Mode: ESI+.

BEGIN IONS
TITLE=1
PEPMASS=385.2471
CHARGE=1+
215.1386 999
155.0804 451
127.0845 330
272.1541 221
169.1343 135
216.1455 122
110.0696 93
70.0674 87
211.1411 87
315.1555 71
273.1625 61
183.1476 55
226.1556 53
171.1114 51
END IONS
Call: C18H33N4O5+; most likely C18H32N4O5 as [M+H]+. No structure assigned. Class: Polypeptides. Retention 2.2 min.
Possible structures for C18H32N4O5 [M+H]+ (probability): CC(C)CC(N)C(=O)NCC(=O)N1CCCC1C(=O)NC(C(=O)O)C(C)C (in silico) 0.09 | CCC(C)C(N)C(=O)NCC(=O)N1CCCC1C(=O)NC(C(=O)O)C(C)C (in silico) 0.07 | not listed 0.84
Assigned peaks: m/z 110.0696 C5H8N3+ | m/z 155.0804 C7H11N2O2+ | m/z 169.1343 C9H17N2O+ | m/z 171.1114 C8H15N2O2+ | m/z 183.1476 C10H19N2O+ | m/z 211.1411 C6H19N4O4+ | m/z 215.1386 C10H19N2O3+ | m/z 226.1556 C11H20N3O2+ | m/z 273.1625 C16H21N2O2+

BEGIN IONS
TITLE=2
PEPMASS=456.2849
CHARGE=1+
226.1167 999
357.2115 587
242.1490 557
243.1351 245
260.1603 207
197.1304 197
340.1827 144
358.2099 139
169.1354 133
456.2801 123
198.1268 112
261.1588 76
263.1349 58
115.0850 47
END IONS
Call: C21H38N5O6+; most likely C21H37N5O6 as [M+H]+. No structure assigned. Retention 2.4 min.
Possible structures for C21H37N5O6 [M+H]+ (probability): CC(C)CC(NC(=O)C(CCC(N)=O)NC(=O)C1CCCN1C(=O)C(N)C(C)C)C(=O)O (in silico) 0.15 | CCC(C)C(NC(=O)C(CCC(N)=O)NC(=O)C1CCCN1C(=O)C(N)C(C)C)C(=O)O (in silico) 0.05 | not listed 0.80
Assigned peaks: m/z 169.1354 C9H17N2O+ | m/z 198.1268 C14H16N+ | m/z 242.1490 C11H20N3O3+ | m/z 260.1603 C11H22N3O4+ | m/z 263.1349 C9H19N4O5+ | m/z 340.1827 C16H26N3O5+ | m/z 357.2115 C16H29N4O5+ loss of C5H9NO | m/z 456.2801 precursor

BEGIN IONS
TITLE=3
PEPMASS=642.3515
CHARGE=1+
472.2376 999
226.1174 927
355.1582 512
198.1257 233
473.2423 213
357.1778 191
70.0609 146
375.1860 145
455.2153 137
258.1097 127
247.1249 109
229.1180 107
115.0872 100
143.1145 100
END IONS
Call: C28H48N7O10+; most likely C28H47N7O10 as [M+H]+. No structure assigned. Class: Polypeptides. Retention 2.4 min.
Possible structures for C28H47N7O10 [M+H]+ (probability): CCC(C)C(NC(=O)CN)C(=O)N1CCCC1C(=O)NC(CCC(N)=O)C(=O)NC(CCC(=O)O)C(=O)NC(C(=O)O)C(C)C (in silico) 0.10 | not listed 0.90
Assigned peaks: m/z 115.0872 C5H11N2O+ | m/z 226.1174 C10H16N3O3+ | m/z 247.1249 C17H15N2+

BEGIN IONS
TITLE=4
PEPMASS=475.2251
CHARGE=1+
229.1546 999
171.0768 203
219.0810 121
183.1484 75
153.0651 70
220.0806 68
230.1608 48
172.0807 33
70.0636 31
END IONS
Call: Composition C20H35N4O7S+; not identified further. Retention 2.4 min.
Assigned peaks: m/z 153.0651 C7H9N2O2+ | m/z 171.0768 C7H11N2O3+ | m/z 183.1484 C10H19N2O+ | m/z 229.1546 C11H21N2O3+

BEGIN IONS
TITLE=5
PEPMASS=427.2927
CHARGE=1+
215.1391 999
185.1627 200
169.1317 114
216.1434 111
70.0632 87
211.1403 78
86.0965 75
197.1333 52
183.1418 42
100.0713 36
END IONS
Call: C21H39N4O5+; most likely C21H38N4O5 as [M+H]+. No structure assigned. Class: Polypeptides. Retention 2.4 min.
Possible structures for C21H38N4O5 [M+H]+ (probability): CC(C)CC(NC(=O)C(N)C(C)C)C(=O)N1CCCC1C(=O)NC(C(=O)O)C(C)C 0.30 | CCC(C)C(NC(=O)C(N)C(C)C)C(=O)N1CCCC1C(=O)NC(C(=O)O)C(C)C (in silico) 0.06 | CC(C)CC(N)C(=O)NC(C(=O)N1CCCC1C(=O)NC(C(=O)O)C(C)C)C(C)C (in silico) 0.03 | CCC(C)C(N)C(=O)NC(C(=O)N1CCCC1C(=O)NC(C(=O)O)C(C)C)C(C)C (in silico) 0.03 | not listed 0.58
Assigned peaks: m/z 70.0632 C4H8N+ | m/z 86.0965 C5H12N+ | m/z 169.1317 C9H17N2O+ | m/z 185.1627 C10H21N2O+ | m/z 197.1333 C15H17+ | m/z 211.1403 C6H19N4O4+ | m/z 215.1391 C10H19N2O3+

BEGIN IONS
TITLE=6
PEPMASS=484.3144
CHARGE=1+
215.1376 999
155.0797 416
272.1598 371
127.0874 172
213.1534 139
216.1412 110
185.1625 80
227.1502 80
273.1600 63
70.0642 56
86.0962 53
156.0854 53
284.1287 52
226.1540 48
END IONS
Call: C23H42N5O6+; most likely C23H41N5O6 as [M+H]+. No structure assigned. Class: Polypeptides. Retention 2.4 min.
Possible structures for C23H41N5O6 [M+H]+ (probability): CC(C)CC(NC(=O)C(N)C(C)C)C(=O)NCC(=O)N1CCCC1C(=O)NC(C(=O)O)C(C)C 0.47 | CCC(C)C(NC(=O)C(N)C(C)C)C(=O)NCC(=O)N1CCCC1C(=O)NC(C(=O)O)C(C)C (in silico) 0.04 | CCC(C)C(N)C(=O)NC(C(=O)NCC(=O)N1CCCC1C(=O)NC(C(=O)O)C(C)C)C(C)C (in silico) 0.04 | not listed 0.45
Assigned peaks: m/z 70.0642 C4H8N+ | m/z 86.0962 C5H12N+ | m/z 127.0874 C6H11N2O+ | m/z 226.1540 C11H20N3O2+ | m/z 227.1502 C10H19N4O2+ | m/z 272.1598 C12H22N3O4+

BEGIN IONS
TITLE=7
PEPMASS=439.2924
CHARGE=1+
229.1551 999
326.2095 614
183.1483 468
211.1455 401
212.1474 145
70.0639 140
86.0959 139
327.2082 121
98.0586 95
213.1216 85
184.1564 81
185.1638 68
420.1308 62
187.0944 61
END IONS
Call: C22H39N4O5+; most likely C22H38N4O5 as [M+H]+. No structure assigned. Class: Polypeptides. Retention 2.4 min.
Possible structures for C22H38N4O5 [M+H]+ (probability): CC(C)CC(N)C(=O)N1CCCC1C(=O)N1CCCC1C(=O)NC(CC(C)C)C(=O)O 0.13 | CCC(C)C(N)C(=O)N1CCCC1C(=O)N1CCCC1C(=O)NC(CC(C)C)C(=O)O (in silico) 0.06 | CCC(C)C(N)C(=O)N1CCCC1C(=O)N1CCCC1C(=O)NC(C(=O)O)C(C)CC (in silico) 0.05 | CCC(C)C(NC(=O)C1CCCN1C(=O)C1CCCN1C(=O)C(N)CC(C)C)C(=O)O (in silico) 0.04 | not listed 0.72
Assigned peaks: m/z 70.0639 C4H8N+ | m/z 86.0959 C5H12N+ | m/z 183.1483 C10H19N2O+ | m/z 185.1638 C10H21N2O+ | m/z 211.1455 C11H19N2O2+ | m/z 229.1551 C11H21N2O3+ | m/z 327.2082 C20H27N2O2+

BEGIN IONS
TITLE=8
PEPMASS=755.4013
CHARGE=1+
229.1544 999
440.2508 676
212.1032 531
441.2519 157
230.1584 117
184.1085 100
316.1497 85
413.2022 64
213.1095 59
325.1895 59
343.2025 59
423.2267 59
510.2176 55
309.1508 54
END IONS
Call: C33H55N8O12+; most likely C33H54N8O12 as [M+H]+. No structure assigned. Retention 2.6 min.
Assigned peaks: m/z 184.1085 C8H14N3O2+ | m/z 212.1032 C9H14N3O3+

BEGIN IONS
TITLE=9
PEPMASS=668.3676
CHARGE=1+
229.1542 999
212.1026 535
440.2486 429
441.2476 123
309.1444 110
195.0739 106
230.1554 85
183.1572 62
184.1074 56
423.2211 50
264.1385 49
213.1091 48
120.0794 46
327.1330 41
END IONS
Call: C30H50N7O10+; most likely C30H49N7O10 as [M+H]+. No structure assigned. Class: Peptidomimetics. Retention 2.6 min.
Assigned peaks: m/z 120.0794 C8H10N+ | m/z 184.1074 C8H14N3O2+ | m/z 212.1026 C9H14N3O3+ | m/z 229.1542 C11H21N2O3+

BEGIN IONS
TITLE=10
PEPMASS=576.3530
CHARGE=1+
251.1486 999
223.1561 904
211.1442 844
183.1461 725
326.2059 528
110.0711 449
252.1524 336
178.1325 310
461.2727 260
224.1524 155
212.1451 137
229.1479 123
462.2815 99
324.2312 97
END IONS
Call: C28H46N7O6+; most likely C28H45N7O6 as [M+H]+. No structure assigned. Class: Polypeptides. Retention 2.7 min.
Possible structures for C28H45N7O6 [M+H]+ (probability): CC(C)CC(NC(=O)C1CCCN1C(=O)C(CC(C)C)NC(=O)C(N)Cc1cnc[nH]1)C(=O)N1CCCC1C(=O)O 0.30 | CCC(C)C(NC(=O)C1CCCN1C(=O)C(NC(=O)C(N)Cc1cnc[nH]1)C(C)CC)C(=O)N1CCCC1C(=O)O (in silico) 0.04 | CCC(C)C(NC(=O)C(N)Cc1cnc[nH]1)C(=O)N1CCCC1C(=O)NC(CC(C)C)C(=O)N1CCCC1C(=O)O (in silico) 0.03 | not listed 0.63
Assigned peaks: m/z 110.0711 C5H8N3+ | m/z 178.1325 C10H16N3+ | m/z 211.1442 C11H19N2O2+ | m/z 224.1524 C10H18N5O+ | m/z 461.2727 C24H37N4O5+

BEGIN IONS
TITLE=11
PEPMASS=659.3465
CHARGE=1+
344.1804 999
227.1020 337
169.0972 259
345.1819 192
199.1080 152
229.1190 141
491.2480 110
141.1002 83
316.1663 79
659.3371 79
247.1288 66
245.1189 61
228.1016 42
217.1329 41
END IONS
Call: C32H47N6O9+; most likely C32H46N6O9 as [M+H]+. No structure assigned. Class: Carboxylic acids and derivatives. Retention 2.7 min.
Possible structures for C32H46N6O9 [M+H]+ (probability): CC(N)C(=O)N1CCCC1C(=O)NC(Cc1ccccc1)C(=O)N1CCCC1C(=O)NC(CCC(=O)O)C(=O)NC(C(=O)O)C(C)C (in silico) 0.22 | not listed 0.78
Assigned peaks: m/z 169.0972 C8H13N2O2+ | m/z 199.1080 C9H15N2O3+ | m/z 217.1329 C13H17N2O+ | m/z 228.1016 C14H14NO2+ | m/z 659.3371 precursor

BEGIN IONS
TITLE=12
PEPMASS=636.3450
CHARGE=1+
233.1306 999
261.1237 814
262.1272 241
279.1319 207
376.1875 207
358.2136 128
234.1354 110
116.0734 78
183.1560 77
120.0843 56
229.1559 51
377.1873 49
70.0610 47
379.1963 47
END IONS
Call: C34H46N5O7+; most likely C34H45N5O7 as [M+H]+. No structure assigned. Retention 2.8 min.
Possible structures for C34H45N5O7 [M+H]+ (probability): CCC(C)C(NC(=O)C(N)Cc1ccccc1)C(=O)N1CCCC1C(=O)NC(Cc1ccc(O)cc1)C(=O)N1CCCC1C(=O)O (in silico) 0.06 | CC(C)CC(NC(=O)C(N)Cc1ccccc1)C(=O)N1CCCC1C(=O)NC(Cc1ccc(O)cc1)C(=O)N1CCCC1C(=O)O (in silico) 0.04 | not listed 0.90
Assigned peaks: m/z 229.1559 C11H21N2O3+ | m/z 261.1237 C14H17N2O3+ | m/z 377.1873 C23H25N2O3+ | m/z 379.1963 C18H27N4O5+

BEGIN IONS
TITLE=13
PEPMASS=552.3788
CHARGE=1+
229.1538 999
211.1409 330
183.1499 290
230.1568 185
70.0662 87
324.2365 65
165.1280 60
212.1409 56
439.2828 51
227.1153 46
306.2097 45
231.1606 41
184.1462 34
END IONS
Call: C28H50N5O6+; most likely C28H49N5O6 as [M+H]+. No structure assigned. Retention 3.1 min.
Possible structures for C28H49N5O6 [M+H]+ (probability): CC(C)CC(N)C(=O)N1CCCC1C(=O)NC(CC(C)C)C(=O)N1CCCC1C(=O)NC(CC(C)C)C(=O)O 0.17 | CCC(C)C(N)C(=O)N1CCCC1C(=O)NC(C(=O)N1CCCC1C(=O)NC(C(=O)O)C(C)CC)C(C)CC (in silico) 0.16 | not listed 0.67
Assigned peaks: m/z 70.0662 C4H8N+ | m/z 165.1280 C11H17O+ | m/z 183.1499 C10H19N2O+ | m/z 211.1409 C6H19N4O4+ | m/z 229.1538 C11H21N2O3+ | m/z 306.2097 C18H28NO3+ | m/z 439.2828 C23H39N2O6+

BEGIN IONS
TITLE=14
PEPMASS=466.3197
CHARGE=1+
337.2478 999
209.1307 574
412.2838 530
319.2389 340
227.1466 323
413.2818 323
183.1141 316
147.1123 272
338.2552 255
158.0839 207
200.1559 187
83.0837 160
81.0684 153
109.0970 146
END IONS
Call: Composition C26H44NO6+; not identified further. Class: Steroids and steroid derivatives. Retention 3.6 min.
Assigned peaks: m/z 81.0684 C6H9+ | m/z 83.0837 C6H11+ | m/z 209.1307 C16H17+ | m/z 319.2389 C24H31+ | m/z 338.2552 C16H36NO6+ | m/z 412.2838 C26H38NO3+ loss of 3 H2O

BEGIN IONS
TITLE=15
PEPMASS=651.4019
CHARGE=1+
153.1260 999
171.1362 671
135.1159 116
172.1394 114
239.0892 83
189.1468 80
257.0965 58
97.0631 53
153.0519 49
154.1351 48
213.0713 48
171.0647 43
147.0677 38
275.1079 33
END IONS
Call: Composition C32H59O13+; not identified further. Class: Fatty Acyls. Retention 4.9 min.
Assigned peaks: m/z 97.0631 C6H9O+ | m/z 135.1159 C10H15+ | m/z 153.1260 C10H17O+ | m/z 171.0647 C8H11O4+ | m/z 171.1362 C10H19O2+ | m/z 189.1468 C10H21O3+ | m/z 213.0713 C17H9+ | m/z 239.0892 C12H15O5+ | m/z 257.0965 C19H13O+

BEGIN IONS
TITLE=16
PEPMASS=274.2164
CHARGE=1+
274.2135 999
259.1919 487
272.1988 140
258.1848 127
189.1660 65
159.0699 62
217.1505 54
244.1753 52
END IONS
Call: Composition C18H28NO+; not identified further. Retention 6.1 min.
Assigned peaks: m/z 189.1660 C14H21+ loss of C4H7NO | m/z 258.1848 C17H24NO+ loss of CH4 | m/z 274.2135 precursor

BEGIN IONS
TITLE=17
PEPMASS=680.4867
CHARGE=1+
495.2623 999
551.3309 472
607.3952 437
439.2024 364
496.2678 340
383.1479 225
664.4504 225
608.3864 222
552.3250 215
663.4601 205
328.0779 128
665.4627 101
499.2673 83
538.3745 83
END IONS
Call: Composition C42H67NO4P+; not identified further. Class: Organic phosphoric acids and derivatives. Retention 6.7 min.
Assigned peaks: m/z 439.2024 C26H32O4P+ | m/z 495.2623 C30H40O4P+ | m/z 551.3309 C34H48O4P+ | m/z 552.3250 C33H47NO4P+ | m/z 607.3952 C38H56O4P+ loss of C4H11N | m/z 608.3864 C37H55NO4P+ loss of C5H12 | m/z 663.4601 C42H64O4P+ loss of NH3 | m/z 664.4504 C41H63NO4P+ loss of CH4

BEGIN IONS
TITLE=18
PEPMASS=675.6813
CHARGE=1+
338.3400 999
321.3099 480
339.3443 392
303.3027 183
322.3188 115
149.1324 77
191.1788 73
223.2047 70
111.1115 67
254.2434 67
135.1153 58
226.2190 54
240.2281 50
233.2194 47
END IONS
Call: Composition C44H87N2O2+; not identified further. Class: Fatty Acyls. Retention 7.1 min.
Assigned peaks: m/z 135.1153 C10H15+ | m/z 149.1324 C11H17+ | m/z 191.1788 C14H23+ | m/z 223.2047 C15H27O+ | m/z 226.2190 C14H28NO+ | m/z 338.3400 C22H44NO+

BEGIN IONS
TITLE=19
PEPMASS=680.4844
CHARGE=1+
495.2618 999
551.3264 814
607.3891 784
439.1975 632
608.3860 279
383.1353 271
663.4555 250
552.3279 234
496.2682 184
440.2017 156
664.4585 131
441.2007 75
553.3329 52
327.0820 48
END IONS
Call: Composition C42H67NO4P+; not identified further. Class: Organic phosphoric acids and derivatives. Retention 8.5 min.
Assigned peaks: m/z 495.2618 C30H40O4P+ | m/z 551.3264 C34H48O4P+ | m/z 607.3891 C38H56O4P+ loss of C4H11N | m/z 608.3860 C37H55NO4P+ loss of C5H12 | m/z 663.4555 C42H64O4P+ loss of NH3

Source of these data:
Organism or sample type: Pseudomonas aeruginosa
Mass spectrometer: microTOF LC
Study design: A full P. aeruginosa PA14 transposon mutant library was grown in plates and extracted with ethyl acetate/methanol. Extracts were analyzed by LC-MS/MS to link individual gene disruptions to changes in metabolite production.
Strain: PA14
Extract: ethyl acetate/methanol
Genotype: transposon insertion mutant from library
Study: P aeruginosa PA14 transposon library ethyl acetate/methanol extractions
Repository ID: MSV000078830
